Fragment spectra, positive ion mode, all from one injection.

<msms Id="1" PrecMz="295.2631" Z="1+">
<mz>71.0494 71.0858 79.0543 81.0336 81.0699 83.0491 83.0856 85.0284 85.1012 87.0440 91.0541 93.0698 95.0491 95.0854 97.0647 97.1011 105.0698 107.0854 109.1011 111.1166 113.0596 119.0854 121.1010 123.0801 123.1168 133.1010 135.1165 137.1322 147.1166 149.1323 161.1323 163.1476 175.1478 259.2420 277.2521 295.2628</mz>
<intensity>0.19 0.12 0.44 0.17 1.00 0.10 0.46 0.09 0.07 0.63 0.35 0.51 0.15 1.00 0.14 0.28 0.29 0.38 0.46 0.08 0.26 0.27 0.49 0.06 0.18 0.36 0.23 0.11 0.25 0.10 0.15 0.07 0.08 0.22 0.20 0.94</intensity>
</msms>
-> Ion formula C19H35O2+; adduct and structure open. Estimated probability 0.99. It comes off at 6.0 min.
Annotated peaks: 71.0494 = C4H7O+; 71.0858 = C5H11+; 79.0543 = C6H7+; 81.0336 = C5H5O+; 81.0699 = C6H9+; 83.0491 = C5H7O+; 83.0856 = C6H11+; 85.0284 = C4H5O2+; 85.1012 = C6H13+; 87.0440 = C4H7O2+; 91.0541 = C7H7+; 93.0698 = C7H9+; 95.0491 = C6H7O+; 95.0854 = C7H11+; 97.0647 = C6H9O+; 97.1011 = C7H13+; 105.0698 = C8H9+; 107.0854 = C8H11+; 109.1011 = C8H13+; 111.1166 = C8H15+; 113.0596 = C6H9O2+; 119.0854 = C9H11+; 123.0801 = C8H11O+; 137.1322 = C10H17+; 149.1323 = C11H17+; 161.1323 = C12H17+; 163.1476 = C12H19+; 259.2420 = C19H31+ (loss of 2 H2O); 277.2521 = C19H33O+ (loss of H2O); 295.2628 = C19H35O2+ precursor

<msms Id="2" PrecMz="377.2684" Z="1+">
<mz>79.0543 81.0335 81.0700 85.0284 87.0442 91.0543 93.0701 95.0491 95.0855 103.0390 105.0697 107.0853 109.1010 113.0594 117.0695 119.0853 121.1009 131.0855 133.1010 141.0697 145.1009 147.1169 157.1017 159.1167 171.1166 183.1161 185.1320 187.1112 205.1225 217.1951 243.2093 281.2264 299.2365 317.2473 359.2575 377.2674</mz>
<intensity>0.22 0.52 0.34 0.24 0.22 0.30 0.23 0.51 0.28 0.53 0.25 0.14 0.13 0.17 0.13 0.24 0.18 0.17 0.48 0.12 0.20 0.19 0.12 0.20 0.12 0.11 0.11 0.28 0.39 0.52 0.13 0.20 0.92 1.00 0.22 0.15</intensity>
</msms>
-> Ion formula C23H37O4+; adduct and structure open. Estimated probability 0.99. It comes off at 6.1 min.
Annotated peaks: 79.0543 = C6H7+; 81.0335 = C5H5O+; 81.0700 = C6H9+; 85.0284 = C4H5O2+; 87.0442 = C4H7O2+; 91.0543 = C7H7+; 93.0701 = C7H9+; 95.0491 = C6H7O+; 95.0855 = C7H11+; 103.0390 = C4H7O3+; 105.0697 = C8H9+; 107.0853 = C8H11+; 109.1010 = C8H13+; 113.0594 = C6H9O2+; 117.0695 = C9H9+; 119.0853 = C9H11+; 131.0855 = C10H11+; 141.0697 = C11H9+; 145.1009 = C11H13+; 157.1017 = C12H13+; 159.1167 = C12H15+; 171.1166 = C13H15+; 183.1161 = C14H15+; 185.1320 = C14H17+; 187.1112 = C13H15O+; 205.1225 = C13H17O2+; 217.1951 = C16H25+; 281.2264 = C21H29+ (loss of C2H8O4); 299.2365 = C21H31O+ (loss of C2H6O3); 317.2473 = C21H33O2+ (loss of C2H4O2); 359.2575 = C23H35O3+ (loss of H2O); 377.2674 = C23H37O4+ precursor

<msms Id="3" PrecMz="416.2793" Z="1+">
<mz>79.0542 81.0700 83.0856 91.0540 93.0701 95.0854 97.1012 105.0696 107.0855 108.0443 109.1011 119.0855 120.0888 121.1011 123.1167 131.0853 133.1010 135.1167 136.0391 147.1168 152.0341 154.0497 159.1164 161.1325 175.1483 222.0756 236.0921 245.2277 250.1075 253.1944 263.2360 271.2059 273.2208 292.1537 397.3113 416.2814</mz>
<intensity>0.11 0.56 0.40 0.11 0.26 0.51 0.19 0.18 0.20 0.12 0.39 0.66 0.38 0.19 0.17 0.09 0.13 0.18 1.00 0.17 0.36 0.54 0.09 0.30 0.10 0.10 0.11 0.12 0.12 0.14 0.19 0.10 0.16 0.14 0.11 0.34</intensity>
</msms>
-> Ion C25H38NO4+, likely [M+H]+ of C25H37NO4; structure open. Likely class: Benzene and substituted derivatives. Estimated probability 0.86. It comes off at 6.0 min.
Annotated peaks: 79.0542 = C6H7+; 81.0700 = C6H9+; 83.0856 = C6H11+; 91.0540 = C7H7+; 93.0701 = C7H9+; 95.0854 = C7H11+; 97.1012 = C7H13+; 105.0696 = C8H9+; 107.0855 = C8H11+; 108.0443 = C6H6NO+; 109.1011 = C8H13+; 119.0855 = C9H11+; 131.0853 = C10H11+; 136.0391 = C7H6NO2+; 152.0341 = C7H6NO3+; 154.0497 = C7H8NO3+; 159.1164 = C12H15+; 161.1325 = C12H17+; 175.1483 = C13H19+; 222.0756 = C11H12NO4+; 236.0921 = C12H14NO4+; 250.1075 = C13H16NO4+; 253.1944 = C19H25+; 263.2360 = C18H31O+; 271.2059 = C19H27O+; 273.2208 = C19H29O+; 292.1537 = C16H22NO4+; 416.2814 = C25H38NO4+ precursor

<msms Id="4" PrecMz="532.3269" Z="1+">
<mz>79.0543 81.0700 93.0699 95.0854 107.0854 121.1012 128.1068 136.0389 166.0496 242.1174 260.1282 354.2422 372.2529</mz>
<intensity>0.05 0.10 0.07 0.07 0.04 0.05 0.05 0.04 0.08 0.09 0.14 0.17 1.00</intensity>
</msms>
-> Ion formula C30H46NO7+; adduct and structure open. Estimated probability 0.91. It comes off at 6.0 min.
Annotated peaks: 79.0543 = C6H7+; 81.0700 = C6H9+; 93.0699 = C7H9+; 95.0854 = C7H11+; 107.0854 = C8H11+; 128.1068 = C7H14NO+; 136.0389 = C7H6NO2+; 166.0496 = C8H8NO3+; 242.1174 = C15H16NO2+; 260.1282 = C15H18NO3+; 354.2422 = C23H32NO2+; 372.2529 = C23H34NO3+

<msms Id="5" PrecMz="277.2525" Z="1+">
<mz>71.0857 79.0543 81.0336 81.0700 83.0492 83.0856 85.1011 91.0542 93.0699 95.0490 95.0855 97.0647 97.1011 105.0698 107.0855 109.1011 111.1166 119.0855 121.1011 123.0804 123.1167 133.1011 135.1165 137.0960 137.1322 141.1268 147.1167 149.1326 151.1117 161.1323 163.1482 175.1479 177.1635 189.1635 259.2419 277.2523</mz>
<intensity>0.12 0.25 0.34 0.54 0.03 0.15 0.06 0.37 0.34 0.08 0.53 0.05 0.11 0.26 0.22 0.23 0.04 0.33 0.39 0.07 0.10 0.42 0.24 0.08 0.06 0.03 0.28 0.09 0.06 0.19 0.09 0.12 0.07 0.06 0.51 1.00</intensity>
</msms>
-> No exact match. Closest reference: FA 18:1 ([M+H-H2O]+ 265.2526), shifted by +12.0000 (+C). 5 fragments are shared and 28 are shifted. Ion formula C19H33O+. The scaffold is a hypothesis. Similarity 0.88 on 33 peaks. Possibly an in-source product of scan 1. It comes off at 6.0 min.
Annotated peaks: 71.0857 = C5H11+; 79.0543 = C6H7+; 81.0700 = C6H9+; 83.0492 = C5H7O+; 83.0856 = C6H11+; 85.1011 = C6H13+; 91.0542 = C7H7+; 93.0699 = C7H9+; 95.0855 = C7H11+; 97.0647 = C6H9O+; 97.1011 = C7H13+; 105.0698 = C8H9+; 107.0855 = C8H11+; 109.1011 = C8H13+; 111.1166 = C8H15+; 119.0855 = C9H11+; 123.0804 = C8H11O+; 137.0960 = C9H13O+; 137.1322 = C10H17+; 149.1326 = C11H17+; 151.1117 = C10H15O+; 161.1323 = C12H17+; 163.1482 = C12H19+; 175.1479 = C13H19+; 177.1635 = C13H21+; 189.1635 = C14H21+ (loss of C5H12O); 259.2419 = C19H31+ (loss of H2O); 277.2523 = C19H33O+ precursor

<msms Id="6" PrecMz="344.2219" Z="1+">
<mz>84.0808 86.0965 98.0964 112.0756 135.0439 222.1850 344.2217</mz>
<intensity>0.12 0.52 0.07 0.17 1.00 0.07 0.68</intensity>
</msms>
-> Ion C21H30NO3+, likely [M+H]+ of C21H29NO3; structure open. Likely class: Benzodioxoles. Estimated probability 0.99. It comes off at 6.1 min.
Annotated peaks: 84.0808 = C5H10N+; 86.0965 = C5H12N+; 98.0964 = C6H12N+; 112.0756 = C6H10NO+; 135.0439 = C8H7O2+; 222.1850 = C14H24NO+; 344.2217 = C21H30NO3+ precursor
Structure candidates for C21H29NO3 [M+H]+, most likely first: Piperolein B, O=C(CCCCCCC=Cc1ccc2c(c1)OCO2)N1CCCCC1 (0.30); other (0.70)

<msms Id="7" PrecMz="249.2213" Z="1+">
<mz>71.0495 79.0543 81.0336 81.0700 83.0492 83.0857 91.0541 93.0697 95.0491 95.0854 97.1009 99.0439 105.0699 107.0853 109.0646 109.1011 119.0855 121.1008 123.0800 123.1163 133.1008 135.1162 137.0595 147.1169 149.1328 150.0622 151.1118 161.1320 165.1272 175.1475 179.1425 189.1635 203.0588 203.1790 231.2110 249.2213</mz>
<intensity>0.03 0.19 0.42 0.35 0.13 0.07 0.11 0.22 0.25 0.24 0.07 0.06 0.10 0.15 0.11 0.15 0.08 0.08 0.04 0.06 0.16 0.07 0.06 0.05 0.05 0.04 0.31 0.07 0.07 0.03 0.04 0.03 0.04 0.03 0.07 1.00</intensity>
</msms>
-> Ion formula C17H29O+; adduct and structure open. Estimated probability 0.98. It comes off at 5.9 min.
Annotated peaks: 71.0495 = C4H7O+; 79.0543 = C6H7+; 81.0336 = C5H5O+; 81.0700 = C6H9+; 83.0492 = C5H7O+; 83.0857 = C6H11+; 91.0541 = C7H7+; 93.0697 = C7H9+; 95.0491 = C6H7O+; 95.0854 = C7H11+; 97.1009 = C7H13+; 105.0699 = C8H9+; 107.0853 = C8H11+; 109.0646 = C7H9O+; 109.1011 = C8H13+; 119.0855 = C9H11+; 123.0800 = C8H11O+; 149.1328 = C11H17+; 151.1118 = C10H15O+ (loss of C7H14); 161.1320 = C12H17+ (loss of C5H12O); 165.1272 = C11H17O+ (loss of C6H12); 175.1475 = C13H19+ (loss of C4H10O); 179.1425 = C12H19O+ (loss of C5H10); 189.1635 = C14H21+ (loss of C3H8O); 203.1790 = C15H23+ (loss of C2H6O); 231.2110 = C17H27+ (loss of H2O); 249.2213 = C17H29O+ precursor

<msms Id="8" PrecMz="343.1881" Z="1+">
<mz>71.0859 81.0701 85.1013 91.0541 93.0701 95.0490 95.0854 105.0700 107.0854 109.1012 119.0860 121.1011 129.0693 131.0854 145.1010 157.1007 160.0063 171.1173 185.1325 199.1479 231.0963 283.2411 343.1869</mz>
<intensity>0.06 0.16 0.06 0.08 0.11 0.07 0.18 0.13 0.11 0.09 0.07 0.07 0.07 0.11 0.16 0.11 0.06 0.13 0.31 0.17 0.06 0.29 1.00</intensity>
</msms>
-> Ion formula C19H28NaO4+; adduct and structure open. Another ion of the same compound would help confirm this. Estimated probability 0.96. It comes off at 5.9 min.
Annotated peaks: 71.0859 = C5H11+; 81.0701 = C6H9+; 85.1013 = C6H13+; 91.0541 = C7H7+; 93.0701 = C7H9+; 95.0490 = C6H7O+; 95.0854 = C7H11+; 105.0700 = C8H9+; 107.0854 = C8H11+; 109.1012 = C8H13+; 119.0860 = C9H11+; 129.0693 = C10H9+; 131.0854 = C10H11+; 145.1010 = C11H13+; 157.1007 = C12H13+; 171.1173 = C13H15+; 185.1325 = C14H17+; 199.1479 = C15H19+; 343.1869 = C19H28NaO4+ precursor

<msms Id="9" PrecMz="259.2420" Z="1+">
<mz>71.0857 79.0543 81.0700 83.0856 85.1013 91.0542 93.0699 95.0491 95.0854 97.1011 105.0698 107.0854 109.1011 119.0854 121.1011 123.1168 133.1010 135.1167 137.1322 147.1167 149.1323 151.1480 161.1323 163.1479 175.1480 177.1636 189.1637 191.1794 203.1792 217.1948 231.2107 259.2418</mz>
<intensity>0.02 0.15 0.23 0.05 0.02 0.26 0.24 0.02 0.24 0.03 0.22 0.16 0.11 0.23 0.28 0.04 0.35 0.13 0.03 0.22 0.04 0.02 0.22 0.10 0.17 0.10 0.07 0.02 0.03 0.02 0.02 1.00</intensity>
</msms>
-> Ion formula C19H31+; adduct and structure open. Estimated probability 1.00. It comes off at 6.0 min.
Annotated peaks: 71.0857 = C5H11+; 79.0543 = C6H7+; 81.0700 = C6H9+; 83.0856 = C6H11+; 85.1013 = C6H13+; 91.0542 = C7H7+; 93.0699 = C7H9+; 95.0854 = C7H11+; 97.1011 = C7H13+; 105.0698 = C8H9+; 107.0854 = C8H11+; 109.1011 = C8H13+; 119.0854 = C9H11+; 137.1322 = C10H17+; 149.1323 = C11H17+; 151.1480 = C11H19+; 161.1323 = C12H17+ (loss of C7H14); 163.1479 = C12H19+ (loss of C7H12); 175.1480 = C13H19+ (loss of C6H12); 177.1636 = C13H21+ (loss of C6H10); 189.1637 = C14H21+ (loss of C5H10); 191.1794 = C14H23+ (loss of C5H8); 203.1792 = C15H23+ (loss of C4H8); 217.1948 = C16H25+ (loss of C3H6); 231.2107 = C17H27+ (loss of C2H4); 259.2418 = C19H31+ precursor

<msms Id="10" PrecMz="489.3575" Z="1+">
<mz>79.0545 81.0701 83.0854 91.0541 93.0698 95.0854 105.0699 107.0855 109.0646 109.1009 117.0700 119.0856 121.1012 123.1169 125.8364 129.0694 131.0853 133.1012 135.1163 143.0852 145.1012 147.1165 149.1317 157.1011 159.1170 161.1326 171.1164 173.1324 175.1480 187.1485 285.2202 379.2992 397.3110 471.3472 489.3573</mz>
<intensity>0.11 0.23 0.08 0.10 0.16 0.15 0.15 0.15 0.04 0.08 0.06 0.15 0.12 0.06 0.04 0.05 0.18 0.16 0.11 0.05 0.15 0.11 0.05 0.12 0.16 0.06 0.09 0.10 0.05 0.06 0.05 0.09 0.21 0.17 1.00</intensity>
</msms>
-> Ion formula C30H49O5+; adduct and structure open. Estimated probability 0.99. It comes off at 6.2 min.
Annotated peaks: 79.0545 = C6H7+; 81.0701 = C6H9+; 83.0854 = C6H11+; 91.0541 = C7H7+; 93.0698 = C7H9+; 95.0854 = C7H11+; 105.0699 = C8H9+; 107.0855 = C8H11+; 109.0646 = C7H9O+; 109.1009 = C8H13+; 117.0700 = C9H9+; 119.0856 = C9H11+; 129.0694 = C10H9+; 131.0853 = C10H11+; 143.0852 = C11H11+; 145.1012 = C11H13+; 149.1317 = C11H17+; 157.1011 = C12H13+; 159.1170 = C12H15+; 161.1326 = C12H17+; 171.1164 = C13H15+; 173.1324 = C13H17+; 175.1480 = C13H19+; 187.1485 = C14H19+; 285.2202 = C20H29O+; 379.2992 = C27H39O+; 397.3110 = C27H41O2+ (loss of C3H8O3); 471.3472 = C30H47O4+ (loss of H2O); 489.3573 = C30H49O5+ precursor

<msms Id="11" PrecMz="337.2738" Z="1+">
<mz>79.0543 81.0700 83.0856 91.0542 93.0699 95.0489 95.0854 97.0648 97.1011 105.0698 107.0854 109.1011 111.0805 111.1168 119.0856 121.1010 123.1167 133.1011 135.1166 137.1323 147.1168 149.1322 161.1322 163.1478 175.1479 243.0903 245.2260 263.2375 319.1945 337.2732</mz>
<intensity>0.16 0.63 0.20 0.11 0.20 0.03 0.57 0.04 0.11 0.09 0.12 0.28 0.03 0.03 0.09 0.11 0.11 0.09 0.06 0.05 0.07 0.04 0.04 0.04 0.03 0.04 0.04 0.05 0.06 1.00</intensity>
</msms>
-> Ion formula C21H37O3+; adduct and structure open. Estimated probability 1.00. It comes off at 5.9 min.
Annotated peaks: 79.0543 = C6H7+; 81.0700 = C6H9+; 83.0856 = C6H11+; 91.0542 = C7H7+; 93.0699 = C7H9+; 95.0489 = C6H7O+; 95.0854 = C7H11+; 97.0648 = C6H9O+; 97.1011 = C7H13+; 105.0698 = C8H9+; 107.0854 = C8H11+; 109.1011 = C8H13+; 111.0805 = C7H11O+; 111.1168 = C8H15+; 119.0856 = C9H11+; 137.1323 = C10H17+; 149.1322 = C11H17+; 161.1322 = C12H17+; 163.1478 = C12H19+; 175.1479 = C13H19+; 245.2260 = C18H29+ (loss of C3H8O3); 263.2375 = C18H31O+ (loss of C3H6O2); 337.2732 = C21H37O3+ precursor

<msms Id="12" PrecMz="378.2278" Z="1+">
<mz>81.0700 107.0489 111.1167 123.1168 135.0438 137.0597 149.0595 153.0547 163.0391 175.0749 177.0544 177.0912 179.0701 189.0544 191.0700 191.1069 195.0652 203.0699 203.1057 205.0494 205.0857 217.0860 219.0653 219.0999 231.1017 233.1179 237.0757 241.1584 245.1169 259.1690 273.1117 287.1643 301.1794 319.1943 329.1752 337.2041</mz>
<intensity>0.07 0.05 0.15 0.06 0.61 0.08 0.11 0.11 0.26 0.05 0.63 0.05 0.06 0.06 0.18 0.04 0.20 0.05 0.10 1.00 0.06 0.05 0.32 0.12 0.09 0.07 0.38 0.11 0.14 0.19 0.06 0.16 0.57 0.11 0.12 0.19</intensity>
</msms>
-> Ion C21H32NO5+, likely [M+NH4]+ of C21H28O5; structure open. Likely class: Prenol lipids. Estimated probability 0.98. It comes off at 6.2 min.
Annotated peaks: 81.0700 = C6H9+; 107.0489 = C7H7O+; 111.1167 = C8H15+; 135.0438 = C8H7O2+; 137.0597 = C8H9O2+; 149.0595 = C9H9O2+; 153.0547 = C8H9O3+; 163.0391 = C9H7O3+; 175.0749 = C11H11O2+; 177.0544 = C10H9O3+; 177.0912 = C11H13O2+; 179.0701 = C10H11O3+; 189.0544 = C11H9O3+; 191.0700 = C11H11O3+; 191.1069 = C12H15O2+; 195.0652 = C10H11O4+; 203.0699 = C12H11O3+; 203.1057 = C13H15O2+; 205.0494 = C11H9O4+; 205.0857 = C12H13O3+; 217.0860 = C13H13O3+; 219.0653 = C12H11O4+; 231.1017 = C14H15O3+; 233.1179 = C14H17O3+; 237.0757 = C12H13O5+; 241.1584 = C17H21O+; 245.1169 = C15H17O3+; 259.1690 = C17H23O2+; 287.1643 = C18H23O3+ (loss of C3H9NO2); 301.1794 = C19H25O3+ (loss of C2H7NO2); 329.1752 = C20H25O4+ (loss of CH7NO)

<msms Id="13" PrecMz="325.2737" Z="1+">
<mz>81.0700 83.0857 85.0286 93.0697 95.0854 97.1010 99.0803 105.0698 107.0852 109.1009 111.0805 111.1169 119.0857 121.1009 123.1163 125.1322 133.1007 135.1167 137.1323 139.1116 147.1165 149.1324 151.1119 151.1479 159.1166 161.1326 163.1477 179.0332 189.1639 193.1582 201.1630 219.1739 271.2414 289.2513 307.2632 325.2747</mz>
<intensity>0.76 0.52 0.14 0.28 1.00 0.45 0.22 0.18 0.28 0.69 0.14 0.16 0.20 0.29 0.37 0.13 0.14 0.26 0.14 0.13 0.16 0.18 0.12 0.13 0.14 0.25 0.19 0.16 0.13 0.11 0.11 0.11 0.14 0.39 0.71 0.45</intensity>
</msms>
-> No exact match. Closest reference: FA 20:2 ([M+H]+ 309.2788), shifted by +15.9949 (+O). (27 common, 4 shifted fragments) Likely C20H36O3, observed as [M+H]+. Probably an extra oxygen (hydroxylated or oxidized form); the site is not known. Treat the relationship as a lead only. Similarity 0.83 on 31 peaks. It comes off at 5.9 min.
Annotated peaks: 81.0700 = C6H9+; 83.0857 = C6H11+; 93.0697 = C7H9+; 95.0854 = C7H11+; 97.1010 = C7H13+; 99.0803 = C6H11O+; 105.0698 = C8H9+; 107.0852 = C8H11+; 109.1009 = C8H13+; 111.0805 = C7H11O+; 111.1169 = C8H15+; 119.0857 = C9H11+; 137.1323 = C10H17+; 139.1116 = C9H15O+; 149.1324 = C11H17+; 151.1119 = C10H15O+; 151.1479 = C11H19+; 161.1326 = C12H17+; 163.1477 = C12H19+; 193.1582 = C13H21O+; 307.2632 = C20H35O2+ (loss of H2O); 325.2747 = C20H37O3+ precursor

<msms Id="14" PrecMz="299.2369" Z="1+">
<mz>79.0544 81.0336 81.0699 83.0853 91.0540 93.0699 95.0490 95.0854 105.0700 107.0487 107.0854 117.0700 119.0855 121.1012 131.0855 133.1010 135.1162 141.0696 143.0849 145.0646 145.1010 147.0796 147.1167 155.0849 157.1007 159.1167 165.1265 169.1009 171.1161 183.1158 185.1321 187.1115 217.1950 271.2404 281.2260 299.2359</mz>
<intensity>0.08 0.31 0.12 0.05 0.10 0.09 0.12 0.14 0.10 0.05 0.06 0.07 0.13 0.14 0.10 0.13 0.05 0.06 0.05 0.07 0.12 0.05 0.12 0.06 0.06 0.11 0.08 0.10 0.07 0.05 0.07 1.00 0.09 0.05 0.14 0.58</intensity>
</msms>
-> Ion formula C21H31O+; adduct and structure open. May be an in-source fragment. Estimated probability 0.97. It comes off at 6.1 min.
Annotated peaks: 79.0544 = C6H7+; 81.0336 = C5H5O+; 81.0699 = C6H9+; 83.0853 = C6H11+; 91.0540 = C7H7+; 93.0699 = C7H9+; 95.0490 = C6H7O+; 95.0854 = C7H11+; 105.0700 = C8H9+; 107.0487 = C7H7O+; 107.0854 = C8H11+; 117.0700 = C9H9+; 119.0855 = C9H11+; 131.0855 = C10H11+; 141.0696 = C11H9+; 143.0849 = C11H11+; 145.0646 = C10H9O+; 145.1010 = C11H13+; 147.0796 = C10H11O+; 155.0849 = C12H11+; 157.1007 = C12H13+; 159.1167 = C12H15+; 165.1265 = C11H17O+; 169.1009 = C13H13+; 171.1161 = C13H15+; 183.1158 = C14H15+; 185.1321 = C14H17+; 187.1115 = C13H15O+; 217.1950 = C16H25+ (loss of C5H6O); 281.2260 = C21H29+ (loss of H2O); 299.2359 = C21H31O+ precursor

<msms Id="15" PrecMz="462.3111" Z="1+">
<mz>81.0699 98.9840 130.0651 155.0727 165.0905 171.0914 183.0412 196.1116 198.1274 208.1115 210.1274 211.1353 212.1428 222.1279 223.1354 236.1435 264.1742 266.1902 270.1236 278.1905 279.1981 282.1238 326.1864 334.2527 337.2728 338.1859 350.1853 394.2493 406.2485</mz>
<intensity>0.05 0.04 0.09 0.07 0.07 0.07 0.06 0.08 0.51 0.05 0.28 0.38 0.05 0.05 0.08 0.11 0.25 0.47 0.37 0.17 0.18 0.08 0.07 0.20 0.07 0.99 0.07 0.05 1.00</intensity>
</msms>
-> [M+H]+, C29H39N3O2, C=CC(C)(C)c1[nH]c2c(CC=C(C)C)cc(CC=C(C)C)cc2c1CC1NC(=O)C(C)NC1=O, echinulin [level 2]. (Organic acids and derivatives > Carboxylic acids and derivatives). It comes off at 6.2 min.
Annotated peaks: 130.0651 = C9H8N+ indolylmethyl (quinolinium); 171.0914 = C11H11N2+; 196.1116 = C14H14N+; 198.1274 = C14H16N+; 208.1115 = C15H14N+; 210.1274 = C15H16N+; 211.1353 = C15H17N+•; 212.1428 = C15H18N+; 222.1279 = C16H16N+; 236.1435 = C17H18N+; 264.1742 = C19H22N+; 266.1902 = C19H24N+; 270.1236 = C15H16N3O2+; 278.1905 = C20H24N+; 279.1981 = C20H25N+•; 282.1238 = C16H16N3O2+; 326.1864 = C19H24N3O2+; 334.2527 = C24H32N+; 338.1859 = C20H24N3O2+; 350.1853 = C21H24N3O2+; 394.2493 = C24H32N3O2+ (loss of C5H8); 406.2485 = C25H32N3O2+ (loss of C4H8)

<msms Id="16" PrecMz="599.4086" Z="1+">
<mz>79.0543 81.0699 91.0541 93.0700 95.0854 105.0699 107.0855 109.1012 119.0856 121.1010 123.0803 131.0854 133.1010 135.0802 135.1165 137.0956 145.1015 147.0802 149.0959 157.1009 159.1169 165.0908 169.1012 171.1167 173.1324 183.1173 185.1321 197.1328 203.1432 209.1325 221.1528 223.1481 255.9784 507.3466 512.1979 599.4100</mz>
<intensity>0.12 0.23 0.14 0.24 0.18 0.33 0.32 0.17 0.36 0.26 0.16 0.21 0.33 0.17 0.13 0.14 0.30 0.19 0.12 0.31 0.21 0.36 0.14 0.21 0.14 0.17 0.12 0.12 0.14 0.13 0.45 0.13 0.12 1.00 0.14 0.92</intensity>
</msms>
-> Ion formula C40H55O4+; adduct and structure open. Likely class: Prenol lipids. Estimated probability 0.99. It comes off at 6.0 min.
Annotated peaks: 79.0543 = C6H7+; 81.0699 = C6H9+; 91.0541 = C7H7+; 93.0700 = C7H9+; 95.0854 = C7H11+; 105.0699 = C8H9+; 107.0855 = C8H11+; 109.1012 = C8H13+; 119.0856 = C9H11+; 123.0803 = C8H11O+; 131.0854 = C10H11+; 135.0802 = C9H11O+; 137.0956 = C9H13O+; 145.1015 = C11H13+; 147.0802 = C10H11O+; 149.0959 = C10H13O+; 157.1009 = C12H13+; 159.1169 = C12H15+; 165.0908 = C10H13O2+; 169.1012 = C13H13+; 171.1167 = C13H15+; 173.1324 = C13H17+; 183.1173 = C14H15+; 185.1321 = C14H17+; 197.1328 = C15H17+; 203.1432 = C14H19O+; 209.1325 = C16H17+; 221.1528 = C14H21O2+; 223.1481 = C17H19+; 507.3466 = C33H47O4+ (loss of C7H8); 599.4100 = C40H55O4+ precursor

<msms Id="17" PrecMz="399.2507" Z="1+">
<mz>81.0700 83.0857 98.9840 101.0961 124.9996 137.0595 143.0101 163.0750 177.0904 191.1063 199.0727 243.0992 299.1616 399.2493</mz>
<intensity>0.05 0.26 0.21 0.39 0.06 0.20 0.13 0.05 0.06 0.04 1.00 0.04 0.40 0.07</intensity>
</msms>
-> C18H39O7P, [M+H]+: Tri(butoxyethyl)phosphate or an isomer (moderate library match). CCCCOCCOP(=O)(OCCOCCCC)OCCOCCCC. Belongs to Organic acids and derivatives > Organic phosphoric acids and derivatives. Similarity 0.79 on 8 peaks. It comes off at 5.9 min.
Annotated peaks: 83.0857 = C6H11+; 98.9840 = H4O4P+; 101.0961 = C6H13O+; 124.9996 = C2H6O4P+; 143.0101 = C2H8O5P+; 199.0727 = C6H16O5P+; 243.0992 = C8H20O6P+; 299.1616 = C12H28O6P+; 399.2493 = C18H40O7P+ precursor

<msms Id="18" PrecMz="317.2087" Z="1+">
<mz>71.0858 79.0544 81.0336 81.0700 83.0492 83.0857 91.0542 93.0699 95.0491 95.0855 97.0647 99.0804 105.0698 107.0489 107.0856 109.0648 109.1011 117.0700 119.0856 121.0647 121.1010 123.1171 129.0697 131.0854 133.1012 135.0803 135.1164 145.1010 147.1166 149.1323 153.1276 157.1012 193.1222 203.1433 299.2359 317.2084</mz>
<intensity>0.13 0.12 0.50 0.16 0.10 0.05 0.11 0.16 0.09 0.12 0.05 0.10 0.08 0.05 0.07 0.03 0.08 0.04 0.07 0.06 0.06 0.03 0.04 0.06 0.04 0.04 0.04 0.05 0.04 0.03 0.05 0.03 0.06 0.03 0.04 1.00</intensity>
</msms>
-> Ion C18H30NaO3+, likely [M+Na]+ of C18H30O3; structure open. Estimated probability 0.87. It comes off at 6.1 min.
Annotated peaks: 71.0858 = C5H11+; 79.0544 = C6H7+; 81.0336 = C5H5O+; 81.0700 = C6H9+; 83.0492 = C5H7O+; 83.0857 = C6H11+; 91.0542 = C7H7+; 93.0699 = C7H9+; 95.0491 = C6H7O+; 95.0855 = C7H11+; 97.0647 = C6H9O+; 99.0804 = C6H11O+; 105.0698 = C8H9+; 107.0489 = C7H7O+; 107.0856 = C8H11+; 109.0648 = C7H9O+; 109.1011 = C8H13+; 117.0700 = C9H9+; 119.0856 = C9H11+; 121.0647 = C8H9O+; 129.0697 = C10H9+; 131.0854 = C10H11+; 135.0803 = C9H11O+; 145.1010 = C11H13+; 149.1323 = C11H17+; 153.1276 = C10H17O+; 157.1012 = C12H13+; 193.1222 = C12H17O2+; 203.1433 = C14H19O+; 317.2084 = C18H30NaO3+ precursor

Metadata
Organisms in the study include: Homo sapiens, Solanum lycopersicum
Mass spectrometer: Q Exactive
Study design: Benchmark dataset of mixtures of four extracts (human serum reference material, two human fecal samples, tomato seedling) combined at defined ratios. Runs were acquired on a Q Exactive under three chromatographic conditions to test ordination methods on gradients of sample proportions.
Extract: 70/30 methanol/water, SPE
Method: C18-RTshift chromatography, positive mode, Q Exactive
Group: mixture percent fecal 1_fecal 2_tomato_serum: 25_0_75_0
Material: mixture of extracts
Project: Gradient benchmark dataset for ordination methods (q-Orbitrap data only)
